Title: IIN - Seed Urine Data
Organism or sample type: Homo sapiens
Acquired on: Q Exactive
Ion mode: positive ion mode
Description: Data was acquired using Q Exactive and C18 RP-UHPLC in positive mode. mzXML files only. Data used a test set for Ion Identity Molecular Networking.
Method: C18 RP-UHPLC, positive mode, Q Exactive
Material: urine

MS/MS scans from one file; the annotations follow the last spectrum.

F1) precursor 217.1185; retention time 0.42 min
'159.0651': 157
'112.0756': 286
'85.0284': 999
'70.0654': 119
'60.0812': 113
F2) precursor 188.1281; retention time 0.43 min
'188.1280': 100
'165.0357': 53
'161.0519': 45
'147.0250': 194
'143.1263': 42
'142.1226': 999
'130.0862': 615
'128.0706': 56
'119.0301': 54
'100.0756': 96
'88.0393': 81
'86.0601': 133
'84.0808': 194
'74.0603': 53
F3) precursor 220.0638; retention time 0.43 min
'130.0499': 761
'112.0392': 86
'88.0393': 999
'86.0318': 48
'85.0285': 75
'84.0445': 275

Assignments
F1 (217.1185): Level 3: C9H16N2O4 | [M+H]+ | 2,5-Bis(acetylamino)pentanoic acid or isomer | CC(=O)NCCCC(NC(C)=O)C(=O)O. (Organic acids and derivatives / Carboxylic acids and derivatives).
Annotated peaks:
  m/z 60.0812 C3H10N+
  m/z 70.0654 C4H8N+
  m/z 85.0284 C4H5O2+
  m/z 112.0756 C6H10NO+
  m/z 159.0651 C7H11O4+ loss of C2H6N2
F2 (188.1281): C9H18NO3+; most likely C9H17NO3 as [M+H]+. No structure assigned.
Annotated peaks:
  m/z 74.0603 C3H8NO+
  m/z 84.0808 C5H10N+
  m/z 86.0601 C4H8NO+
  m/z 88.0393 C3H6NO2+
  m/z 100.0756 C5H10NO+ loss of C4H8O2
  m/z 128.0706 C6H10NO2+ loss of C3H8O
  m/z 130.0862 C6H12NO2+ loss of C3H6O
  m/z 142.1226 C8H16NO+ loss of CH2O2
  m/z 188.1280 C9H18NO3+ (precursor)
F3 (220.0638): C8H14NO4S+; most likely C8H13NO4S as [M+H]+. No structure assigned. Class: Carboxylic acids and derivatives.
Ranked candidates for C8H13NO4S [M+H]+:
  0.13 N-acetylalliin, C=CCS(=O)CC(NC(C)=O)C(=O)O
  0.87 other
Annotated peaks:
  m/z 84.0445 C4H6NO+
  m/z 85.0285 C4H5O2+
  m/z 88.0393 C3H6NO2+
  m/z 112.0392 C5H6NO2+
  m/z 130.0499 C5H8NO3+ loss of C3H6OS
